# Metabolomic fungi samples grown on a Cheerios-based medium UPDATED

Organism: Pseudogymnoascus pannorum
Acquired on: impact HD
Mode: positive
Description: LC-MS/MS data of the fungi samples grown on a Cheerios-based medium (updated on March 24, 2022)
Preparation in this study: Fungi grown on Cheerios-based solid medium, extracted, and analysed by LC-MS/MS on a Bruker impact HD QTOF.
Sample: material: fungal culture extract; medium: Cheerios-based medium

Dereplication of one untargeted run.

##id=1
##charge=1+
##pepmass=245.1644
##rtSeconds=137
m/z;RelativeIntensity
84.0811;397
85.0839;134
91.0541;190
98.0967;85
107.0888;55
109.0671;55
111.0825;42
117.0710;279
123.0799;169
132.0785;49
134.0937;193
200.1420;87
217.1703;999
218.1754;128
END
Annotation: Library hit: Verruculotoxin; C15H20N2O; [M+H]+; O=C1NC(Cc2ccccc2)CN2CCCCC12.
Fragment ions: m/z 84.0811 C5H10N+ tetrahydropyridinium (piperidine type); m/z 91.0541 C7H7+ benzyl/tropylium; m/z 98.0967 C6H12N+; m/z 200.1420 C14H18N+ (loss of CH3NO)

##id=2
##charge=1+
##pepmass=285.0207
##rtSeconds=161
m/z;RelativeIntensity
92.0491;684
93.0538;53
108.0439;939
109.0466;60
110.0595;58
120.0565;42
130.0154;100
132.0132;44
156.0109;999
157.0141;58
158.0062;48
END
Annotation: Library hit: Sulfachloropyridazine; C10H9ClN4O2S; [M+H]+; Nc1ccc(S(=O)(=O)Nc2ccc(Cl)nn2)cc1.
Fragment ions: m/z 92.0491 C6H6N+ (piece *c1ccc(N)cc1); m/z 108.0439 C6H6NO+; m/z 110.0595 C6H8NO+; m/z 130.0154 C4H5ClN3+ (piece *Nc1ccc(Cl)nn1); m/z 156.0109 C6H6NO2S+ (piece *S(=O)(=O)c1ccc(N)cc1)

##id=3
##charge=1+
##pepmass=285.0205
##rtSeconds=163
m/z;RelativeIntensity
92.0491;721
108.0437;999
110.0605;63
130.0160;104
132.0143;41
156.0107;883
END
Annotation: Level 2: Sulfachloropyridazine | C10H9ClN4O2S | [M+H]+ | S(=O)(=O)(Nc1ccc(Cl)nn1)c1ccc(N)cc1. Compound class: Benzenoids > Benzene and substituted derivatives.
Fragment ions: m/z 92.0491 C6H6N+ (piece *c1ccc(N)cc1); m/z 108.0437 C6H6NO+; m/z 110.0605 C6H8NO+; m/z 130.0160 C4H5ClN3+ (piece *Nc1ccc(Cl)nn1); m/z 156.0107 C6H6NO2S+ (piece *S(=O)(=O)c1ccc(N)cc1)

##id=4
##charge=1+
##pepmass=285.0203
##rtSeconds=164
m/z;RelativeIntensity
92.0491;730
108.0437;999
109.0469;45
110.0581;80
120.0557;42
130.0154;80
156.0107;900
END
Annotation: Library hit: Sulfachloropyridazine; C10H9ClN4O2S; [M+H]+; Nc1ccc(S(=O)(=O)Nc2ccc(Cl)nn2)cc1. Class: Benzenoids > Benzene and substituted derivatives.
Fragment ions: m/z 92.0491 C6H6N+ (piece *c1ccc(N)cc1); m/z 108.0437 C6H6NO+; m/z 120.0557 C6H6N3+; m/z 130.0154 C4H5ClN3+ (piece *Nc1ccc(Cl)nn1); m/z 156.0107 C6H6NO2S+ (piece *S(=O)(=O)c1ccc(N)cc1)

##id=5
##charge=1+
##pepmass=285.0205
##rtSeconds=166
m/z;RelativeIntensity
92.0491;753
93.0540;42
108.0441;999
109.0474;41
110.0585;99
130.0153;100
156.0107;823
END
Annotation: Neutral formula C10H9ClN4O2S ([M+H]+); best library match Sulfachloropyridazine, SMILES Nc1ccc(S(=O)(=O)Nc2ccc(Cl)nn2)cc1.
Fragment ions: m/z 92.0491 C6H6N+ (piece *c1ccc(N)cc1); m/z 108.0441 C6H6NO+; m/z 130.0153 C4H5ClN3+ (piece *Nc1ccc(Cl)nn1); m/z 156.0107 C6H6NO2S+ (piece *S(=O)(=O)c1ccc(N)cc1)

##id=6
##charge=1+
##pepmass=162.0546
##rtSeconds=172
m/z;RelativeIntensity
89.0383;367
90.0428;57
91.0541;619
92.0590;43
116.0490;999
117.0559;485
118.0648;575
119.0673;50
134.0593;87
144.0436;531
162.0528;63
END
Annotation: Neutral formula C9H7NO2 ([M+H]+); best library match Indole-3-carboxylic acid, SMILES O=C(O)c1c[nH]c2ccccc12.
Fragment ions: m/z 89.0383 C7H5+ (loss of C2H3NO2); m/z 91.0541 C7H7+ (loss of C2HNO2); m/z 116.0490 C8H6N+ (loss of CH2O2); m/z 118.0648 C8H8N+ (loss of CO2); m/z 144.0436 C9H6NO+ (loss of H2O); m/z 162.0528 C9H8NO2+ (precursor)

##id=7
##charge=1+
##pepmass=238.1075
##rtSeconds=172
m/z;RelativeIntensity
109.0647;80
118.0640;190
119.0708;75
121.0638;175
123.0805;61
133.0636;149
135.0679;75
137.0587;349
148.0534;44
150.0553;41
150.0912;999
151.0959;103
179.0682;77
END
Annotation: C12H16NO4+; most likely C12H15NO4 as [M+H]+. No structure assigned. Likely class: Carboxylic acids and derivatives. Confidence 0.98.
Fragment ions: m/z 109.0647 C7H9O+; m/z 118.0640 C8H8N+; m/z 119.0708 C5H11O3+; m/z 121.0638 C8H9O+; m/z 133.0636 C9H9O+; m/z 137.0587 C8H9O2+; m/z 150.0553 C8H8NO2+ (loss of C4H8O2); m/z 150.0912 C9H12NO+ (loss of C3H4O3)
Structure candidates for C12H15NO4 [M+H]+, most likely first: N-Acetyl-O-methyltyrosine, COc1ccc(CC(NC(C)=O)C(=O)O)cc1: 30%; not listed: 70%

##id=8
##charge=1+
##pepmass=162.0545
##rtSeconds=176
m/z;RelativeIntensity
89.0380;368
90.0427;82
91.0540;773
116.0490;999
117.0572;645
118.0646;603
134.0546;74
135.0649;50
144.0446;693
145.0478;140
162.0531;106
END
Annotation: Neutral formula C9H7NO2 ([M+H]+); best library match Indole-3-carboxylic acid, SMILES O=C(O)c1c[nH]c2ccccc12.
Fragment ions: m/z 89.0380 C7H5+ (loss of C2H3NO2); m/z 91.0540 C7H7+ (loss of C2HNO2); m/z 116.0490 C8H6N+ (loss of CH2O2); m/z 117.0572 C8H7N+•; m/z 118.0646 C8H8N+ (loss of CO2); m/z 144.0446 C9H6NO+ (loss of H2O); m/z 162.0531 C9H8NO2+ (precursor)

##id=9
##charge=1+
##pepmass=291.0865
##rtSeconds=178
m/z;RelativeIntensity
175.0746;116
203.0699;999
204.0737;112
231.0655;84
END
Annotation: C15H15O6+; most likely C15H14O6 as [M+H]+. No structure assigned. Confidence 0.94.
Fragment ions: m/z 175.0746 C11H11O2+; m/z 203.0699 C12H11O3+ (loss of C3H4O3)

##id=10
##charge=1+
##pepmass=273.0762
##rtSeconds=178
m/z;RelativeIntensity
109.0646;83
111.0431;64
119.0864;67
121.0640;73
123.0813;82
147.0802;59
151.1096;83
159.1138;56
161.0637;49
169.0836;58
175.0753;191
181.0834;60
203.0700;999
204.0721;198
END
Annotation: Composition C15H13O5+; not identified further. Confidence 0.94.
Fragment ions: m/z 109.0646 C7H9O+; m/z 111.0431 C6H7O2+; m/z 121.0640 C8H9O+; m/z 175.0753 C11H11O2+ (loss of C4H2O3); m/z 203.0700 C12H11O3+ (loss of C3H2O2)

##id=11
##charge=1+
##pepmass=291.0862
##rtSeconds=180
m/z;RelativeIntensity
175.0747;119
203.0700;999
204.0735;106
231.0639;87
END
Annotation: C15H15O6+; most likely C15H14O6 as [M+H]+. No structure assigned. Confidence 0.94.
Fragment ions: m/z 175.0747 C11H11O2+; m/z 203.0700 C12H11O3+ (loss of C3H4O3); m/z 231.0639 C13H11O4+ (loss of C2H4O2)

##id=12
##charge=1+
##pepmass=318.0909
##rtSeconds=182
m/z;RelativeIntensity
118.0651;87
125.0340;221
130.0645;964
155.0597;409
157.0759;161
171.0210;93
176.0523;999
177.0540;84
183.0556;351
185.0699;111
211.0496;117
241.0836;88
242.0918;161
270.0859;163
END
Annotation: C15H16N3O3S+; most likely C15H15N3O3S as [M+H]+. No structure assigned. Confidence 0.98.
Fragment ions: m/z 118.0651 C8H8N+; m/z 125.0340 C5H5N2O2+; m/z 130.0645 C9H8N+; m/z 155.0597 C10H7N2+; m/z 157.0759 C10H9N2+; m/z 171.0210 C6H7N2O2S+; m/z 176.0523 C10H10NS+; m/z 183.0556 C11H7N2O+; m/z 185.0699 C11H9N2O+; m/z 211.0496 C12H7N2O2+; m/z 242.0918 C13H12N3O2+ (loss of C2H4OS); m/z 270.0859 C14H12N3O3+ (loss of CH4S)

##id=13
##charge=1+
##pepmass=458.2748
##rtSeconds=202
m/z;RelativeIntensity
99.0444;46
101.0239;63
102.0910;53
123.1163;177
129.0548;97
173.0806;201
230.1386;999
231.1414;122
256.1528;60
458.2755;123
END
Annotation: C23H40NO8+; most likely C23H39NO8 as [M+H]+. No structure assigned. Likely class: Carboxylic acids and derivatives. Confidence 0.93.
Fragment ions: m/z 99.0444 C5H7O2+; m/z 101.0239 C4H5O3+; m/z 102.0910 C5H12NO+; m/z 123.1163 C9H15+; m/z 129.0548 C6H9O3+; m/z 173.0806 C8H13O4+; m/z 230.1386 C11H20NO4+; m/z 256.1528 C13H22NO4+; m/z 458.2755 C23H40NO8+ (precursor)
Structure candidates for C23H39NO8 [M+H]+, most likely first: CCOC(=O)CCC(=O)OCCN1C(C)(C)CC(OC(=O)CCC(=O)OCC)CC1(C)C (in silico): 22%; not listed: 78%

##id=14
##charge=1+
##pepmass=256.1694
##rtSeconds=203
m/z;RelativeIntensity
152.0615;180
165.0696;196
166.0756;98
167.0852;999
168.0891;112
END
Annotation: Composition C17H22NO+; not identified further. Confidence 1.00.
Fragment ions: m/z 152.0615 C12H8+•; m/z 167.0852 C13H11+ (loss of C4H11NO)

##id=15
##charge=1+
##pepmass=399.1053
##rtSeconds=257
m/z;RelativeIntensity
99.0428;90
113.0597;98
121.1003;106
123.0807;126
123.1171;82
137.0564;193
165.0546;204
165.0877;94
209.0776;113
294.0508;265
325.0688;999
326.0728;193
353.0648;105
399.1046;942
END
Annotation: Composition C19H20NaO8+; not identified further. Confidence 0.98.
Fragment ions: m/z 99.0428 C5H7O2+; m/z 113.0597 C6H9O2+; m/z 121.1003 C9H13+; m/z 123.1171 C9H15+; m/z 137.0564 C6H10NaO2+; m/z 165.0546 C9H9O3+; m/z 165.0877 C8H14NaO2+; m/z 209.0776 C9H14NaO4+; m/z 294.0508 C17H10O5+•; m/z 325.0688 C18H13O6+ (loss of CH7NaO2); m/z 399.1046 C19H20NaO8+ (precursor)

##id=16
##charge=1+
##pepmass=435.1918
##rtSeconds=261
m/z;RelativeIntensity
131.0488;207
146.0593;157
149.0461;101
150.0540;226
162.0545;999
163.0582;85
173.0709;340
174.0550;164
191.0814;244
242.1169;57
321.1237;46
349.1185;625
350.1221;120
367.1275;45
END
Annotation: Composition C25H27N2O5+; not identified further. Likely class: Carboxylic acids and derivatives. Confidence 0.92.
Fragment ions: m/z 131.0488 C9H7O+; m/z 146.0593 C9H8NO+; m/z 149.0461 C8H7NO2+•; m/z 150.0540 C8H8NO2+; m/z 162.0545 C9H8NO2+; m/z 173.0709 C10H9N2O+; m/z 174.0550 C10H8NO2+; m/z 191.0814 C10H11N2O2+; m/z 242.1169 C15H16NO2+; m/z 367.1275 C20H19N2O5+ (loss of C5H8)

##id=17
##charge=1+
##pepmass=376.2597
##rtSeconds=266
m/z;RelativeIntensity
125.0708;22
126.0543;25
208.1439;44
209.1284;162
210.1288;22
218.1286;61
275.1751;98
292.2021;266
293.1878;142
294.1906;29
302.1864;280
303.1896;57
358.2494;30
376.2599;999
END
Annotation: Composition C21H34N3O3+; not identified further. Confidence 0.94.
Fragment ions: m/z 125.0708 C6H9N2O+; m/z 126.0543 C6H8NO2+; m/z 208.1439 C11H18N3O+; m/z 209.1284 C11H17N2O2+; m/z 218.1286 C12H16N3O+; m/z 275.1751 C16H23N2O2+; m/z 292.2021 C18H28O3+•; m/z 293.1878 C19H23N3+•; m/z 302.1864 C19H26O3+•; m/z 376.2599 C21H34N3O3+ (precursor)

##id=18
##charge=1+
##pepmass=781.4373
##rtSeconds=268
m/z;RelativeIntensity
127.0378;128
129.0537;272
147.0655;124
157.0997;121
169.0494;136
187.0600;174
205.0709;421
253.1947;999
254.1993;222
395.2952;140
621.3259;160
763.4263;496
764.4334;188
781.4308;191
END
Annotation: C41H65O14+; most likely C41H64O14 as [M+H]+. No structure assigned. Likely class: Steroids and steroid derivatives. Confidence 0.94.
Fragment ions: m/z 127.0378 C6H7O3+; m/z 129.0537 C6H9O3+; m/z 147.0655 C6H11O4+; m/z 157.0997 C12H13+; m/z 169.0494 C8H9O4+; m/z 187.0600 C8H11O5+; m/z 205.0709 C8H13O6+; m/z 253.1947 C19H25+; m/z 621.3259 C33H49O11+; m/z 763.4263 C41H63O13+ (loss of H2O); m/z 764.4334 C41H64O13+•; m/z 781.4308 C41H65O14+ (precursor)

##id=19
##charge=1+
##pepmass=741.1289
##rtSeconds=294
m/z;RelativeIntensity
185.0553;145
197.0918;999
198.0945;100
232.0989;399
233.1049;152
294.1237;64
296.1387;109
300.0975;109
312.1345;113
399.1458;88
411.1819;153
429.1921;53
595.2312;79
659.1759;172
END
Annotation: C32H32N6O7S4, [M+H]+: Preussiadin A 130040 or an isomer (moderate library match). CC(C)C12C(=O)N3C4Nc5ccccc5C4(C45c6ccccc6NC4N4C(=O)C6(CO)N(C)C(=O)C4(C5O)S6=S)C(O)C3(C(=O)N1C)S2=S Could also be Leptosin C (CC(C)C12SSC3(C(=O)N1C)C(O)C1(C45c6ccccc6NC4N4C(=O)C6(CO)SSC4(C(=O)N6C)C5O)c4ccccc4NC1N3C2=O). (Organoheterocyclic compounds > Indoles and derivatives)

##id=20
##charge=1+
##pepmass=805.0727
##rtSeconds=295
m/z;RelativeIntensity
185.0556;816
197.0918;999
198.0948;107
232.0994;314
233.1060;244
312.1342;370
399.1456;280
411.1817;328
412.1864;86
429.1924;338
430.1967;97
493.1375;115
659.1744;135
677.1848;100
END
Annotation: [M+H]+ of C32H32N6O7S6. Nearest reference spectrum Preussiadin B, CC(C)C12SSC3(C(=O)N1C)C(O)C1(C45c6ccccc6NC4N4C(=O)C6(CO)SSSSC4(C(=O)N6C)C5O)c4ccccc4NC1N3C2=O; the fit is partial, so an isomer is as likely.

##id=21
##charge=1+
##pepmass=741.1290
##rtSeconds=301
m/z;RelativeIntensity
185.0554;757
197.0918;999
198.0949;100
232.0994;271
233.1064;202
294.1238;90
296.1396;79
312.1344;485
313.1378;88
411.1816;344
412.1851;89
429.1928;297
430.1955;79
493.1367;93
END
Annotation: Putatively Preussiadin A 130040 (C32H32N6O7S4, [M+H]+): CC(C)C12C(=O)N3C4Nc5ccccc5C4(C45c6ccccc6NC4N4C(=O)C6(CO)N(C)C(=O)C4(C5O)S6=S)C(O)C3(C(=O)N1C)S2=S Could also be Leptosin C (CC(C)C12SSC3(C(=O)N1C)C(O)C1(C45c6ccccc6NC4N4C(=O)C6(CO)SSC4(C(=O)N6C)C5O)c4ccccc4NC1N3C2=O).

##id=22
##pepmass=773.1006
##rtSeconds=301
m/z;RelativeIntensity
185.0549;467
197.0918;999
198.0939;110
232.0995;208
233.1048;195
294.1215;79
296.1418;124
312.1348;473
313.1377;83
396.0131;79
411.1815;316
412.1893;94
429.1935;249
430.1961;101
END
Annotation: Unknown.

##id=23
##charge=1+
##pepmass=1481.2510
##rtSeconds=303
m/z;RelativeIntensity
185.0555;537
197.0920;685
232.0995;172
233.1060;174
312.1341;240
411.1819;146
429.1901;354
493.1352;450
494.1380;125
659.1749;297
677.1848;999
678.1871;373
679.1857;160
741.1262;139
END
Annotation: Neutral formula C32H32N6O7S4 ([2M+H]+); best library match Preussiadin A 130040, SMILES CC(C)C12C(=O)N3C4Nc5ccccc5C4(C45c6ccccc6NC4N4C(=O)C6(CO)N(C)C(=O)C4(C5O)S6=S)C(O)C3(C(=O)N1C)S2=S.

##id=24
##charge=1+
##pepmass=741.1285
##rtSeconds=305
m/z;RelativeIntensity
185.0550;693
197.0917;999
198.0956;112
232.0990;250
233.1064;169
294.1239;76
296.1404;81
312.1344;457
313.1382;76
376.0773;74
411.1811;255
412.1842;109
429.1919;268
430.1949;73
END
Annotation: C32H32N6O7S4, seen as [M+H]+. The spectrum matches Preussiadin A 130040, CC(C)C12C(=O)N3C4Nc5ccccc5C4(C45c6ccccc6NC4N4C(=O)C6(CO)N(C)C(=O)C4(C5O)S6=S)C(O)C3(C(=O)N1C)S2=S (MSI level 2). Alternative with the same formula: Leptosin C (CC(C)C12SSC3(C(=O)N1C)C(O)C1(C45c6ccccc6NC4N4C(=O)C6(CO)SSC4(C(=O)N6C)C5O)c4ccccc4NC1N3C2=O).

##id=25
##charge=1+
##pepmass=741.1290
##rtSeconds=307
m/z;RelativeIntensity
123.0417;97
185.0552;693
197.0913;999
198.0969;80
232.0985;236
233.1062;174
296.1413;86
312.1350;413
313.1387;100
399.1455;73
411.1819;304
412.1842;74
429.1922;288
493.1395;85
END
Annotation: Formula C32H32N6O7S4, ion [M+H]+. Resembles Preussiadin A 130040 (CC(C)C12C(=O)N3C4Nc5ccccc5C4(C45c6ccccc6NC4N4C(=O)C6(CO)N(C)C(=O)C4(C5O)S6=S)C(O)C3(C(=O)N1C)S2=S) but not peak for peak; possibly an isomer. Alternative with the same formula: Leptosin C (CC(C)C12SSC3(C(=O)N1C)C(O)C1(C45c6ccccc6NC4N4C(=O)C6(CO)SSC4(C(=O)N6C)C5O)c4ccccc4NC1N3C2=O).
